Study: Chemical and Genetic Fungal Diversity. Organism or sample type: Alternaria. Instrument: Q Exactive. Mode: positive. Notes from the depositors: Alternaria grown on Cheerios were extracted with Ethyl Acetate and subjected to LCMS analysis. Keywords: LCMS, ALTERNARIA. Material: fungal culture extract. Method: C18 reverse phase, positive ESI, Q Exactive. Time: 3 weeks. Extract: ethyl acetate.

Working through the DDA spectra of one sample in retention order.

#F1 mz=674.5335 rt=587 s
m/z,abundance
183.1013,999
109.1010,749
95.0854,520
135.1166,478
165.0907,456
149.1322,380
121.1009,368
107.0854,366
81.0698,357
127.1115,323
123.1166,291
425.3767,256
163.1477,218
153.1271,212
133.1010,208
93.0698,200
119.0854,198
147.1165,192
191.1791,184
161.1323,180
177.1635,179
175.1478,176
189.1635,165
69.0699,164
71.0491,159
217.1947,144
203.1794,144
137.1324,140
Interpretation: Ion formula probably C41H72NO6+. Another ion of the same compound would help confirm this.
Peak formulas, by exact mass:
69.0699 C5H9+
71.0491 C4H7O+
81.0698 C6H9+
93.0698 C7H9+
95.0854 C7H11+
107.0854 C8H11+
109.1010 C8H13+
119.0854 C9H11+
123.1166 C9H15+
127.1115 C8H15O+
133.1010 C10H13+
135.1166 C10H15+
137.1324 C10H17+
147.1165 C11H15+
149.1322 C11H17+
153.1271 C10H17O+
161.1323 C12H17+
163.1477 C12H19+
165.0907 C10H13O2+
175.1478 C13H19+
177.1635 C13H21+
183.1013 C10H15O3+
189.1635 C14H21+
191.1791 C14H23+
203.1794 C15H23+
217.1947 C16H25+
425.3767 C30H49O+

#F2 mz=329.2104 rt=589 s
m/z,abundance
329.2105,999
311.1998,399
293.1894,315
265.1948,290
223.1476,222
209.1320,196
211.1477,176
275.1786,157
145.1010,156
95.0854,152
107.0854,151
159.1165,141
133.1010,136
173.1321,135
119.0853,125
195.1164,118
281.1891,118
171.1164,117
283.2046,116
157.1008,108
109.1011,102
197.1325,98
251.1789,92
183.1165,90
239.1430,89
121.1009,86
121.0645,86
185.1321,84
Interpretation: Composition C21H29O3+; not identified further.
Peak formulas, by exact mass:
95.0854 C7H11+
107.0854 C8H11+
109.1011 C8H13+
119.0853 C9H11+
121.0645 C8H9O+
133.1010 C10H13+ (loss of C11H16O3)
145.1010 C11H13+ (loss of C10H16O3)
157.1008 C12H13+ (loss of C9H16O3)
159.1165 C12H15+ (loss of C9H14O3)
171.1164 C13H15+ (loss of C8H14O3)
173.1321 C13H17+ (loss of C8H12O3)
183.1165 C14H15+ (loss of C7H14O3)
185.1321 C14H17+ (loss of C7H12O3)
195.1164 C15H15+ (loss of C6H14O3)
197.1325 C15H17+ (loss of C6H12O3)
209.1320 C16H17+ (loss of C5H12O3)
211.1477 C16H19+ (loss of C5H10O3)
223.1476 C17H19+ (loss of C4H10O3)
239.1430 C17H19O+ (loss of C4H10O2)
251.1789 C19H23+ (loss of C2H6O3)
265.1948 C20H25+ (loss of CH2O2 + H2O)
275.1786 C21H23+ (loss of 3 H2O)
281.1891 C20H25O+ (loss of CH4O2)
283.2046 C20H27O+ (loss of CH2O2)
293.1894 C21H25O+ (loss of 2 H2O)
311.1998 C21H27O2+ (loss of H2O)
329.2105 precursor

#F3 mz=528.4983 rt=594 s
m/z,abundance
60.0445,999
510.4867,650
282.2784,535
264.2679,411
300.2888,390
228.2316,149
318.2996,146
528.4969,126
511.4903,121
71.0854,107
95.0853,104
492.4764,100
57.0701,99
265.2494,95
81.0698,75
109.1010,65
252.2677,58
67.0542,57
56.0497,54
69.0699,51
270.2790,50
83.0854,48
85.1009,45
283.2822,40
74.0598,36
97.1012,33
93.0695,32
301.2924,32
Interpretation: Likely formula C32H65NO4 ([M+H]+, ion C32H66NO4+).
Peak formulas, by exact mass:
56.0497 C3H6N+
57.0701 C4H9+
60.0445 C2H6NO+
67.0542 C5H7+
69.0699 C5H9+
71.0854 C5H11+
81.0698 C6H9+
83.0854 C6H11+
85.1009 C6H13+
95.0853 C7H11+
109.1010 C8H13+
228.2316 C14H30NO+
252.2677 C17H34N+
264.2679 C18H34N+
270.2790 C17H36NO+
282.2784 C18H36NO+
300.2888 C18H38NO2+
318.2996 C18H40NO3+
492.4764 C32H62NO2+ (loss of 2 H2O)
510.4867 C32H64NO3+ (loss of H2O)
528.4969 precursor

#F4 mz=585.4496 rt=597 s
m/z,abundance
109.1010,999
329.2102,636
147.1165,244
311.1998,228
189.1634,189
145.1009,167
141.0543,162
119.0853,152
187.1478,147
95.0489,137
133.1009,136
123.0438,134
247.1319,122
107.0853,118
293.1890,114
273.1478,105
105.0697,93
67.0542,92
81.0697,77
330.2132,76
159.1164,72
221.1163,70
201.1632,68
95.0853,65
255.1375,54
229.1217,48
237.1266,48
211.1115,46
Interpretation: Ion formula probably C37H61O5+.
Peak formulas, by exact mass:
67.0542 C5H7+
81.0697 C6H9+
95.0489 C6H7O+
95.0853 C7H11+
105.0697 C8H9+
107.0853 C8H11+
109.1010 C8H13+
119.0853 C9H11+
123.0438 C7H7O2+
133.1009 C10H13+
141.0543 C7H9O3+
145.1009 C11H13+
147.1165 C11H15+
159.1164 C12H15+
187.1478 C14H19+
189.1634 C14H21+
201.1632 C15H21+
211.1115 C15H15O+
221.1163 C13H17O3+
229.1217 C15H17O2+
237.1266 C17H17O+
247.1319 C15H19O3+
255.1375 C17H19O2+
273.1478 C17H21O3+
293.1890 C21H25O+
311.1998 C21H27O2+
329.2102 C21H29O3+

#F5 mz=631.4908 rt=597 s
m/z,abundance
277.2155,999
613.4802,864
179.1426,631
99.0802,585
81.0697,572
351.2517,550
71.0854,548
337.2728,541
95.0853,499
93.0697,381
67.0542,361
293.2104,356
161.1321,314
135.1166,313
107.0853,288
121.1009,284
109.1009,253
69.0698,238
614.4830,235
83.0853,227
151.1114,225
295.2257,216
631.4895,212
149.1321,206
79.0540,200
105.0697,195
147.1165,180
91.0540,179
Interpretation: Likely formula C39H66O6 ([M+H]+, ion C39H67O6+).
Peak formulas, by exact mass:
67.0542 C5H7+
69.0698 C5H9+
71.0854 C5H11+
79.0540 C6H7+
81.0697 C6H9+
83.0853 C6H11+
91.0540 C7H7+
93.0697 C7H9+
95.0853 C7H11+
99.0802 C6H11O+
105.0697 C8H9+
107.0853 C8H11+
109.1009 C8H13+
135.1166 C10H15+
147.1165 C11H15+
149.1321 C11H17+
151.1114 C10H15O+
161.1321 C12H17+
179.1426 C12H19O+
277.2155 C18H29O2+
293.2104 C18H29O3+
295.2257 C18H31O3+
337.2728 C21H37O3+
351.2517 C21H35O4+
613.4802 C39H65O5+ (loss of H2O)
631.4895 precursor

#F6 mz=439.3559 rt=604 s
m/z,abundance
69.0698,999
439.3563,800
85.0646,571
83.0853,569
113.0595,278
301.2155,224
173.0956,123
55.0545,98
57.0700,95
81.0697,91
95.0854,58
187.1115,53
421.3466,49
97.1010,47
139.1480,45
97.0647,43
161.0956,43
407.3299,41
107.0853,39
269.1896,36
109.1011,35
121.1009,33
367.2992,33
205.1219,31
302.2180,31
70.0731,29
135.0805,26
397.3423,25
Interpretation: Composition C30H47O2+; not identified further.
Peak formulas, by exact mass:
55.0545 C4H7+
57.0700 C4H9+
69.0698 C5H9+
81.0697 C6H9+
83.0853 C6H11+
85.0646 C5H9O+
95.0854 C7H11+
97.0647 C6H9O+
97.1010 C7H13+
113.0595 C6H9O2+
139.1480 C10H19+
161.0956 C11H13O+
173.0956 C12H13O+
187.1115 C13H15O+
301.2155 C20H29O2+ (loss of C10H18)
407.3299 C29H43O+ (loss of CH4O)
421.3466 C30H45O+ (loss of H2O)
439.3563 precursor

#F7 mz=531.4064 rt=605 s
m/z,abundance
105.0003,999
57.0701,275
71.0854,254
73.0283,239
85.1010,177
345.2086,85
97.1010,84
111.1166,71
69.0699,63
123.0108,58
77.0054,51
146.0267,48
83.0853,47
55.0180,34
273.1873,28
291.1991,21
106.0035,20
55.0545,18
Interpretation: Level 3: C30H58O5S | [M+H]+ | CCCCCCCCCCCCOC(=O)CCSCCC(=O)OCCCCCCC(O)CCCCC or isomer Chain isomers are possible.
Peak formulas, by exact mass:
71.0854 C5H11+
73.0283 C3H5O2+
77.0054 C2H5OS+
83.0853 C6H11+
85.1010 C6H13+
97.1010 C7H13+
105.0003 C3H5O2S+
111.1166 C8H15+
123.0108 C3H7O3S+
273.1873 C15H29O2S+
291.1991 C15H31O3S+
345.2086 C18H33O4S+ (loss of C12H26O)

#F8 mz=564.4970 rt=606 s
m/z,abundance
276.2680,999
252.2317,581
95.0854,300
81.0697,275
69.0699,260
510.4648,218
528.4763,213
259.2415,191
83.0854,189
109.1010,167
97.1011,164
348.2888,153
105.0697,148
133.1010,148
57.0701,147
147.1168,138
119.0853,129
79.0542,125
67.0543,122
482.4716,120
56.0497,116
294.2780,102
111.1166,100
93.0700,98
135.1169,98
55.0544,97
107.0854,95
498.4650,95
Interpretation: Composition C35H66NO4+; not identified further.
Peak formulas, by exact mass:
55.0544 C4H7+
56.0497 C3H6N+
57.0701 C4H9+
67.0543 C5H7+
69.0699 C5H9+
79.0542 C6H7+
81.0697 C6H9+
83.0854 C6H11+
93.0700 C7H9+
95.0854 C7H11+
97.1011 C7H13+
105.0697 C8H9+
107.0854 C8H11+
109.1010 C8H13+
111.1166 C8H15+
119.0853 C9H11+
133.1010 C10H13+
135.1169 C10H15+
147.1168 C11H15+
252.2317 C16H30NO+
259.2415 C19H31+
276.2680 C19H34N+
294.2780 C19H36NO+
348.2888 C22H38NO2+
482.4716 C34H60N+ (loss of CH6O4)
498.4650 C34H60NO+ (loss of CH6O3)
510.4648 C35H60NO+ (loss of 3 H2O)
528.4763 C35H62NO2+ (loss of 2 H2O)

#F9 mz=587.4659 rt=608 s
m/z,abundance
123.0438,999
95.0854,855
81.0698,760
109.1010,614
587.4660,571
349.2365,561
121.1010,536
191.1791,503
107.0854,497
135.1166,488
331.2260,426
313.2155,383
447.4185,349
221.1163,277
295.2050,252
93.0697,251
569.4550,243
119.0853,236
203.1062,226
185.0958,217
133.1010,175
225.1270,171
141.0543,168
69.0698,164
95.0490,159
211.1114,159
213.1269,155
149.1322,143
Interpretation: Composition C37H63O5+; not identified further. Likely class: Prenol lipids.
Peak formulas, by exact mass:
69.0698 C5H9+
81.0698 C6H9+
93.0697 C7H9+
95.0490 C6H7O+
95.0854 C7H11+
107.0854 C8H11+
109.1010 C8H13+
119.0853 C9H11+
123.0438 C7H7O2+
133.1010 C10H13+
135.1166 C10H15+
141.0543 C7H9O3+
149.1322 C11H17+
185.0958 C13H13O+
191.1791 C14H23+
203.1062 C13H15O2+
211.1114 C15H15O+
213.1269 C15H17O+
221.1163 C13H17O3+
225.1270 C16H17O+
295.2050 C21H27O+
313.2155 C21H29O2+
331.2260 C21H31O3+
349.2365 C21H33O4+
447.4185 C30H55O2+ (loss of C7H8O3)
569.4550 C37H61O4+ (loss of H2O)
587.4660 precursor

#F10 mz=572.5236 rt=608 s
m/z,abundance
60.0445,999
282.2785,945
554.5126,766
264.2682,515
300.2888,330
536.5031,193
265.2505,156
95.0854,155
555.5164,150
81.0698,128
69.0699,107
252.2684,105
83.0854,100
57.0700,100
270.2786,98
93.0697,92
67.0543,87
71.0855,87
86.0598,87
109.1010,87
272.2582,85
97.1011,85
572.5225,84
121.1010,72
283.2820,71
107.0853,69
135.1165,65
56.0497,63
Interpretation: Likely formula C34H69NO5 ([M+H]+, ion C34H70NO5+).
Peak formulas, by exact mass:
56.0497 C3H6N+
57.0700 C4H9+
60.0445 C2H6NO+
67.0543 C5H7+
69.0699 C5H9+
71.0855 C5H11+
81.0698 C6H9+
83.0854 C6H11+
86.0598 C4H8NO+
93.0697 C7H9+
95.0854 C7H11+
97.1011 C7H13+
107.0853 C8H11+
109.1010 C8H13+
135.1165 C10H15+
252.2684 C17H34N+
264.2682 C18H34N+
270.2786 C17H36NO+
272.2582 C16H34NO2+
282.2785 C18H36NO+
300.2888 C18H38NO2+
536.5031 C34H66NO3+ (loss of 2 H2O)
554.5126 C34H68NO4+ (loss of H2O)
572.5225 precursor

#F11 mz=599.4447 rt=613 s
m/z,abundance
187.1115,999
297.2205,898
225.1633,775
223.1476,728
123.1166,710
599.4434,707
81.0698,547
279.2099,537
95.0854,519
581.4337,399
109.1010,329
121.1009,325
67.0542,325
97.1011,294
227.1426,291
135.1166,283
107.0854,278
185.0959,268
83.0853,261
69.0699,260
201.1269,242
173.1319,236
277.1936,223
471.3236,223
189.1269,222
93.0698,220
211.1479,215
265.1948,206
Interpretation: Ion formula probably C41H59O3+.
Peak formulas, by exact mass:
67.0542 C5H7+
69.0699 C5H9+
81.0698 C6H9+
83.0853 C6H11+
93.0698 C7H9+
95.0854 C7H11+
97.1011 C7H13+
107.0854 C8H11+
109.1010 C8H13+
123.1166 C9H15+
135.1166 C10H15+
173.1319 C13H17+
185.0959 C13H13O+
187.1115 C13H15O+
189.1269 C13H17O+
201.1269 C14H17O+
211.1479 C16H19+
223.1476 C17H19+
225.1633 C17H21+
227.1426 C16H19O+
265.1948 C20H25+
277.1936 C21H25+
279.2099 C21H27+
297.2205 C21H29O+
471.3236 C33H43O2+ (loss of C8H16O)
581.4337 C41H57O2+ (loss of H2O)
599.4434 precursor

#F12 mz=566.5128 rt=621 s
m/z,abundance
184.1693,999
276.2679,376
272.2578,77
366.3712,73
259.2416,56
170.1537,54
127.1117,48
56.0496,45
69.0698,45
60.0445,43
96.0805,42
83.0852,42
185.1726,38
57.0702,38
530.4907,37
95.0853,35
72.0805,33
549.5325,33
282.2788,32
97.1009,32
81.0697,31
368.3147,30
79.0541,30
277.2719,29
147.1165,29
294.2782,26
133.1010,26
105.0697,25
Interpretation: Composition C35H68NO4+; not identified further.
Peak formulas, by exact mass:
56.0496 C3H6N+
60.0445 C2H6NO+
69.0698 C5H9+
83.0852 C6H11+
96.0805 C6H10N+
127.1117 C8H15O+
170.1537 C10H20NO+
184.1693 C11H22NO+
259.2416 C19H31+
272.2578 C16H34NO2+
276.2679 C19H34N+
366.3712 C24H48NO+
